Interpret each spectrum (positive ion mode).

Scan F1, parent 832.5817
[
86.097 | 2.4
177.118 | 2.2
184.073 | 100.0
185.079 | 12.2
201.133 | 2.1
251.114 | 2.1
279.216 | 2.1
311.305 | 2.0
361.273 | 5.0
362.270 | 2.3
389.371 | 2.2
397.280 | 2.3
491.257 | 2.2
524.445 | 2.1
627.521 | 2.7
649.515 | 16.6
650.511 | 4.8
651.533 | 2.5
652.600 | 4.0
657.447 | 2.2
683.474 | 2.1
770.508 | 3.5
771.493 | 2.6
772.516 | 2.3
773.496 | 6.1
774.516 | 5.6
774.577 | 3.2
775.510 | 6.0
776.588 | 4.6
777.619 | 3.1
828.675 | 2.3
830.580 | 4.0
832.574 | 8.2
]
phosphatidylcholine; PC 40:7; C48H82NO8P; [M+H]+. Sum composition; the individual chains are not resolved. Observed at 9.4 min.
Peak formulas, by exact mass: 361.273 C23H37O3+ | 652.600 C44H78NO2+ | 776.588 C46H83NO6P+ (loss of C2O2) | 832.574 C48H83NO8P+ precursor

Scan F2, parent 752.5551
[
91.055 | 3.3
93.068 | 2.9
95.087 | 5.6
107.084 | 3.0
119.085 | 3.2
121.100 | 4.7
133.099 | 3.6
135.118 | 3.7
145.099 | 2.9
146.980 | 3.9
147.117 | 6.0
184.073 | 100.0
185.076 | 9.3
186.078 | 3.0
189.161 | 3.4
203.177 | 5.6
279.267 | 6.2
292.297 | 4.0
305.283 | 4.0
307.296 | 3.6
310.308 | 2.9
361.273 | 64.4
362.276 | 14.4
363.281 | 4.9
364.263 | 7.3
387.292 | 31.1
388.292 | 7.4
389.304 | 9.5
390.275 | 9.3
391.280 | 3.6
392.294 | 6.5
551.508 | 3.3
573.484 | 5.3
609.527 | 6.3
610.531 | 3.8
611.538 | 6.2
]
Composition C43H79NO7P+; not identified further. Likely class: Glycerophospholipids. Observed at 9.4 min.
Peak formulas, by exact mass: 121.100 C9H13+ | 147.117 C11H15+ | 279.267 C19H35O+ | 361.273 C23H37O3+ | 389.304 C25H41O3+ | 573.484 C37H65O4+ | 609.527 C41H69O3+ | 611.538 C41H71O3+

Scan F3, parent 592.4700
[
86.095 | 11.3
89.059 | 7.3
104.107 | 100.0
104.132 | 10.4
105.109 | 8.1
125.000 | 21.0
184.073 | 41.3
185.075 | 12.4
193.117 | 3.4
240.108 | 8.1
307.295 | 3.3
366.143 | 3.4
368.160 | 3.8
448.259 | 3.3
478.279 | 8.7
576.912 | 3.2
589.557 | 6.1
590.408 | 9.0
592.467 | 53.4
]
[M+H]+ of LPC O-24:1, C32H66NO6P. Observed at 9.6 min.
Peak formulas, by exact mass: 86.095 C5H12N+ | 104.107 C5H14NO+ | 125.000 C2H6O4P+ | 592.467 C32H67NO6P+ precursor

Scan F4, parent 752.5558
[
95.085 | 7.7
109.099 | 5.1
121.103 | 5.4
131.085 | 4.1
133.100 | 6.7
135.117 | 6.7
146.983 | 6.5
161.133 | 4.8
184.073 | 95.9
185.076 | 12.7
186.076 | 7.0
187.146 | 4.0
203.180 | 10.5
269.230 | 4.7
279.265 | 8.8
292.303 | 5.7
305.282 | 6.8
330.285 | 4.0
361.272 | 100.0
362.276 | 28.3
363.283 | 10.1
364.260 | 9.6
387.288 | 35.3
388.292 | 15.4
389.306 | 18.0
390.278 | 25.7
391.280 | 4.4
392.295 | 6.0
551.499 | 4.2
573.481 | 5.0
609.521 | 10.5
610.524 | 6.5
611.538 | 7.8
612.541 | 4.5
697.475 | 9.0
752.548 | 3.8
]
Composition C43H79NO7P+; not identified further. Likely class: Glycerophospholipids. Observed at 9.6 min.
Peak formulas, by exact mass: 95.085 C7H11+ | 131.085 C10H11+ | 133.100 C10H13+ | 135.117 C10H15+ | 146.983 C4H4O4P+ | 161.133 C12H17+ | 203.180 C15H23+ | 305.282 C21H37O+ | 361.272 C23H37O3+ | 387.288 C25H39O3+ | 389.306 C25H41O3+ | 611.538 C41H71O3+ | 612.541 C37H75NO3P+ | 752.548 C43H79NO7P+ precursor

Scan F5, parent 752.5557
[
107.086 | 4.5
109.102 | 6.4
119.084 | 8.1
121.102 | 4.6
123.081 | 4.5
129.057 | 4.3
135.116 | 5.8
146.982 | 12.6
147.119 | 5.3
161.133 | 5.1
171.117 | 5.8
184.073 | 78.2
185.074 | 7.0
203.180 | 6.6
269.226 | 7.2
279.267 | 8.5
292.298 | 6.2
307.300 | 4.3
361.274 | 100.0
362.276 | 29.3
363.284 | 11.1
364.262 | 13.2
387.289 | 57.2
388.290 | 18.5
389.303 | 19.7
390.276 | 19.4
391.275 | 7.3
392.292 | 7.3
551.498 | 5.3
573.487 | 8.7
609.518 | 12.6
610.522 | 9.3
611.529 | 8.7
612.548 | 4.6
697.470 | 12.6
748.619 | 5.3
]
Composition C43H79NO7P+; not identified further. Likely class: Glycerophospholipids. Observed at 9.6 min.
Peak formulas, by exact mass: 107.086 C8H11+ | 109.102 C8H13+ | 119.084 C9H11+ | 123.081 C8H11O+ | 135.116 C10H15+ | 146.982 C4H4O4P+ | 161.133 C12H17+ | 171.117 C13H15+ | 203.180 C15H23+ | 269.226 C20H29+ | 279.267 C19H35O+ | 292.298 C20H38N+ | 307.300 C21H39O+ | 361.274 C23H37O3+ | 387.289 C25H39O3+ | 389.303 C25H41O3+ | 573.487 C37H65O4+ | 612.548 C37H75NO3P+

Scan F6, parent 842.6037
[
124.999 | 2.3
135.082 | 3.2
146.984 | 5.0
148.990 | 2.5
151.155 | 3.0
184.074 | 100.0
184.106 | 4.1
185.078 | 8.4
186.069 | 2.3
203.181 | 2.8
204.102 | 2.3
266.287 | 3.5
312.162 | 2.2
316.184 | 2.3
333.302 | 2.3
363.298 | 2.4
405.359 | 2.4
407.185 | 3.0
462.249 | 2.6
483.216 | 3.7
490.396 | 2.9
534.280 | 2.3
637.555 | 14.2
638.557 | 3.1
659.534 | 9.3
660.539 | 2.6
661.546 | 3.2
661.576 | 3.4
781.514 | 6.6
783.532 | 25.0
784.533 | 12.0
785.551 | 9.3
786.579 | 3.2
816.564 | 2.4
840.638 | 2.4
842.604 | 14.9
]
Composition C48H86NNaO7P+; not identified further. Likely class: Glycerophospholipids. Another ion of the same compound would help confirm this. Observed at 9.7 min.
Peak formulas, by exact mass: 146.984 C4H4O4P+ | 783.532 C45H77NaO7P+ (loss of C3H9N) | 842.604 C48H86NNaO7P+ precursor

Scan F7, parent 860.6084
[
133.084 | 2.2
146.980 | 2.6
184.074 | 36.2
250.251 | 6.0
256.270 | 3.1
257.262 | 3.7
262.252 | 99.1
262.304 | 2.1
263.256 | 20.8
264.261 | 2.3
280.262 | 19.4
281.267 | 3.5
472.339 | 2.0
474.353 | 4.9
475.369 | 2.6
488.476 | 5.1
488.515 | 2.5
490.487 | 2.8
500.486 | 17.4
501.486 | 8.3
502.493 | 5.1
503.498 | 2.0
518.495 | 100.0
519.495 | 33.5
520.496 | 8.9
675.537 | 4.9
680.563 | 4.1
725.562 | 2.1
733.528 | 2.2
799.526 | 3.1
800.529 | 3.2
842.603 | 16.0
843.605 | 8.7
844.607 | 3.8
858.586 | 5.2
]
Level 3: C46H85NO13 | [M+H]+ | Hex2Cer 18:2;O2/16:0 or isomer. Class: dihexosylceramide. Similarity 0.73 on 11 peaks. Observed at 9.8 min.
Peak formulas, by exact mass: 250.251 C17H32N+ | 262.252 C18H32N+ | 280.262 C18H34NO+ | 500.486 C34H62NO+ | 502.493 C34H64NO+ | 518.495 C34H64NO2+ | 842.603 C46H84NO12+ (loss of H2O)

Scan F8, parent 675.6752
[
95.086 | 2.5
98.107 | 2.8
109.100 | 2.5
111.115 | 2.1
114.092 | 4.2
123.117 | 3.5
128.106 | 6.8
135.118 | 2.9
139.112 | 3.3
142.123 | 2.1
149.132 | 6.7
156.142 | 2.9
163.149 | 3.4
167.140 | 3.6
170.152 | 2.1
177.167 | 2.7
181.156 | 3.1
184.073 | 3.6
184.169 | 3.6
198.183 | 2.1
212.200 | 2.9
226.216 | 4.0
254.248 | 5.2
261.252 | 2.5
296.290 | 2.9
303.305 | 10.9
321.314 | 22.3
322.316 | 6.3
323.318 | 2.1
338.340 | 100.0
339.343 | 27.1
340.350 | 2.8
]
Composition C44H87N2O2+; not identified further. Likely class: Fatty Acyls. Observed at 9.9 min.
Peak formulas, by exact mass: 114.092 C6H12NO+ | 128.106 C7H14NO+ | 149.132 C11H17+ | 226.216 C14H28NO+ | 254.248 C16H32NO+ | 303.305 C22H39+ | 321.314 C22H41O+ | 338.340 C22H44NO+

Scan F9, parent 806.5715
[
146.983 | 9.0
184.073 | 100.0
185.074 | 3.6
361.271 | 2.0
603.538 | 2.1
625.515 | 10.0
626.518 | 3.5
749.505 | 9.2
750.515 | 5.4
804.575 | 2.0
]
C46H81NO8P+; most likely C46H80NO8P as [M+H]+. No structure assigned. Likely class: Glycerophospholipids. Observed at 9.9 min.
Peak formulas, by exact mass: 146.983 C4H4O4P+ | 749.505 C43H74O8P+ (loss of C3H7N)

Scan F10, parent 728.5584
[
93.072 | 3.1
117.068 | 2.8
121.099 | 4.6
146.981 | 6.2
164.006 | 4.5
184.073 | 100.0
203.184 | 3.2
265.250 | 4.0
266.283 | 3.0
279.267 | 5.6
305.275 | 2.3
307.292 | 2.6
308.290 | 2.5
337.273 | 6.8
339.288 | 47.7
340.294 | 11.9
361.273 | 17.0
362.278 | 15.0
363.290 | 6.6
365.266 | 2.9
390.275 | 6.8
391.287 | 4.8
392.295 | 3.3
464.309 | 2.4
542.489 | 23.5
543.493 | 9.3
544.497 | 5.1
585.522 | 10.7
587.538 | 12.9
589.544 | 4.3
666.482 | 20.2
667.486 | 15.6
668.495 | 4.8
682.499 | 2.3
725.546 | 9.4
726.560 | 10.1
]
Composition C41H79NO7P+; not identified further. Likely class: Glycerophospholipids. Observed at 10.0 min.
Peak formulas, by exact mass: 279.267 C19H35O+ | 337.273 C21H37O3+ | 339.288 C21H39O3+ | 361.273 C23H37O3+ | 362.278 C19H41NO3P+ | 363.290 C23H39O3+ | 542.489 C36H64NO2+ | 585.522 C39H69O3+ | 587.538 C39H71O3+ | 666.482 C38H69NO6P+ (loss of C3H10O) | 668.495 C38H71NO6P+ (loss of C3H8O)

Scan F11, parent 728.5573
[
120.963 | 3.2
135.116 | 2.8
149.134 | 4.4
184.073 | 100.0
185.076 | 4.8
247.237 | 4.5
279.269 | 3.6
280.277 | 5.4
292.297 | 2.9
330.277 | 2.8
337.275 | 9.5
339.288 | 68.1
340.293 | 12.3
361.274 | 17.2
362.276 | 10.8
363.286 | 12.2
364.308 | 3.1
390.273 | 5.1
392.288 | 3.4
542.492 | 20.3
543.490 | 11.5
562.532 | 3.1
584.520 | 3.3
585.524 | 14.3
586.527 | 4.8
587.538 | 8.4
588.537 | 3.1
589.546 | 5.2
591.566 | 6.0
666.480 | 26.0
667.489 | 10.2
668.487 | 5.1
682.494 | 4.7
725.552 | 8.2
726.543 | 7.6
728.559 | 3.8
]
Composition C41H79NO7P+; not identified further. Likely class: Glycerophospholipids. Observed at 10.1 min.
Peak formulas, by exact mass: 337.275 C21H37O3+ | 339.288 C21H39O3+ | 361.274 C23H37O3+ | 363.286 C23H39O3+ | 390.273 C20H41NO4P+ | 542.492 C36H64NO2+ | 585.524 C39H69O3+ | 587.538 C39H71O3+ | 666.480 C38H69NO6P+ (loss of C3H10O) | 728.559 C41H79NO7P+ precursor

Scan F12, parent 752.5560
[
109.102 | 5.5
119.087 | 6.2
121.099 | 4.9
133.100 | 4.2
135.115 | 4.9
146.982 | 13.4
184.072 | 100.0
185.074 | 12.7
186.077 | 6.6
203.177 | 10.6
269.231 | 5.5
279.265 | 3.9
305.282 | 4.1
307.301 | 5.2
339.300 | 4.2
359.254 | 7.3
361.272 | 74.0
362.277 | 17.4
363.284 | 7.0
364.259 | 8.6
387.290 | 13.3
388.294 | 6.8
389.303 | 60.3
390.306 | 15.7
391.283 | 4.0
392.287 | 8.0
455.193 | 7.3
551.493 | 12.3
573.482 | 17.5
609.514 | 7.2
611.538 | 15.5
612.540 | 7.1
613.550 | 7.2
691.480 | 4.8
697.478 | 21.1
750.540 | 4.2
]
Composition C43H79NO7P+; not identified further. Likely class: Glycerophospholipids. Observed at 10.2 min.
Peak formulas, by exact mass: 109.102 C8H13+ | 133.100 C10H13+ | 135.115 C10H15+ | 203.177 C15H23+ | 305.282 C21H37O+ | 307.301 C21H39O+ | 359.254 C23H35O3+ | 361.272 C23H37O3+ | 364.259 C18H39NO4P+ | 387.290 C25H39O3+ | 388.294 C21H43NO3P+ | 389.303 C25H41O3+ | 611.538 C41H71O3+

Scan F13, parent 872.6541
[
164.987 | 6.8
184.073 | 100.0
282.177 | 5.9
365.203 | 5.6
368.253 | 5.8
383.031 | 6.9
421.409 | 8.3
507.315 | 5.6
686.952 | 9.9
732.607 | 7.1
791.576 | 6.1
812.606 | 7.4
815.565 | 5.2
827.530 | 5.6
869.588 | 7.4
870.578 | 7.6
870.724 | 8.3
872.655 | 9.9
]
[M+H]+ of PC O-44:8, C52H90NO7P (rule-based lipid annotation). Observed at 10.4 min.
Peak formulas, by exact mass: 368.253 C17H39NO5P+ | 791.576 C50H80O5P+ (loss of C2H11NO2) | 872.655 C52H91NO7P+ precursor

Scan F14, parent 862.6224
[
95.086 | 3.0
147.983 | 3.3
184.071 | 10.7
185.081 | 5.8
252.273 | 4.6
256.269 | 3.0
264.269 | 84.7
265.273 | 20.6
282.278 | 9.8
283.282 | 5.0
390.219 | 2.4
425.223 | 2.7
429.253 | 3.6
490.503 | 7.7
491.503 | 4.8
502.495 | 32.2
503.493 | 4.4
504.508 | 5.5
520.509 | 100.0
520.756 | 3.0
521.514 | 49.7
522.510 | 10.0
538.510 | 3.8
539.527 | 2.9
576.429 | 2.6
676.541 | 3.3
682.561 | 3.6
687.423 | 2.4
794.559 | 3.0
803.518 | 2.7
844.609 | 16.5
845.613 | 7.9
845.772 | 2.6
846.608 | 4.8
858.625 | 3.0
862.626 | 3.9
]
Lipid Hex2Cer 18:1;O2/16:0 (C46H87NO13, [M+H]+), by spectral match. Compound class: dihexosylceramide. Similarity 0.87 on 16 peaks. Observed at 10.5 min.
Peak formulas, by exact mass: 264.269 C18H34N+ | 282.278 C18H36NO+ | 502.495 C34H64NO+ | 504.508 C34H66NO+ | 520.509 C34H66NO2+ | 682.561 C40H76NO7+ | 862.626 C46H88NO13+ precursor

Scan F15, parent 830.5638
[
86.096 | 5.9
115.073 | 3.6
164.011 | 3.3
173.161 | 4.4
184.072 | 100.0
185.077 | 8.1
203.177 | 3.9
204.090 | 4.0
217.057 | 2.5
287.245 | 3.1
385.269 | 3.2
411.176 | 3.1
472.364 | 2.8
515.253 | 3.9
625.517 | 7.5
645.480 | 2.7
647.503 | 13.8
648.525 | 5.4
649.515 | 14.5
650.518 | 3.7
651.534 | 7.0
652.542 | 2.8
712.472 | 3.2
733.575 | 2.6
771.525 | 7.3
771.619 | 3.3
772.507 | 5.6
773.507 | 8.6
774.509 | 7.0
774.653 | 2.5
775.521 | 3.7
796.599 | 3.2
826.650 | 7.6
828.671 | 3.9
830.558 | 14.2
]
Fragments are those of a phosphatidylcholine. Mass fits PC 40:8, C48H80NO8P, as [M+H]+. Observed at 10.5 min.
Peak formulas, by exact mass: 86.096 C5H12N+ | 771.525 C46H76O7P+ (loss of C2H5NO) | 773.507 C45H74O8P+ (loss of C3H7N) | 774.509 C44H73NO8P+ (loss of C4H8) | 830.558 C48H81NO8P+ precursor

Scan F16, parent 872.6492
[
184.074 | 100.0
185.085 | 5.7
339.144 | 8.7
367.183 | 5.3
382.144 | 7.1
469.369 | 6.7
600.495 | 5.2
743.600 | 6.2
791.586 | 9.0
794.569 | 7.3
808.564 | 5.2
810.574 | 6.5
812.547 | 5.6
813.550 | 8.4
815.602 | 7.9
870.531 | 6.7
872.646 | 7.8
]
Lipid: PC O-44:8 (C52H90NO7P, [M+H]+). Observed at 10.6 min.
Peak formulas, by exact mass: 600.495 C38H66NO4+ | 791.586 C47H84O7P+ (loss of C5H7N) | 810.574 C49H81NO6P+ (loss of C3H10O) | 872.646 C52H91NO7P+ precursor

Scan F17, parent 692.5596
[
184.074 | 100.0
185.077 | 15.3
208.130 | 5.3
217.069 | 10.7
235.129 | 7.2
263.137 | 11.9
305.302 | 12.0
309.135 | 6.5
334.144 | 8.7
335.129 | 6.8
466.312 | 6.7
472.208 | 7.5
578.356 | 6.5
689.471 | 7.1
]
[M+H]+ of PC O-30:0, C38H78NO7P (rule-based lipid annotation). Observed at 10.6 min.

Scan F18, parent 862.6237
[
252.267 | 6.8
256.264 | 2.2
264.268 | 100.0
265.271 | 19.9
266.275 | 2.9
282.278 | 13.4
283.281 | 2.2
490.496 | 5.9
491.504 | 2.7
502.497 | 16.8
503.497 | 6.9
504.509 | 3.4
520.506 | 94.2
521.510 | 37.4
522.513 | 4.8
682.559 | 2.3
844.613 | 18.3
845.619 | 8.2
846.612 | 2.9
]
C46H87NO13, seen as [M+H]+: Hex2Cer 18:1;O2/16:0. Belongs to dihexosylceramide. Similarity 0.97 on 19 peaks. Observed at 10.6 min.
Peak formulas, by exact mass: 252.267 C17H34N+ | 256.264 C16H34NO+ | 264.268 C18H34N+ | 282.278 C18H36NO+ | 490.496 C33H64NO+ | 502.497 C34H64NO+ | 504.509 C34H66NO+ | 520.506 C34H66NO2+ | 682.559 C40H76NO7+ | 844.613 C46H86NO12+ (loss of H2O)

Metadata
Organism: Homo sapiens
MS platform: maXis
Clinical group: cystic fibrosis
Extract: ethyl acetate and methanol
Method: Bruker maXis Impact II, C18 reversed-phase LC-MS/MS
Material: sputum
Dataset: Longitudinal CF Sputum Samples
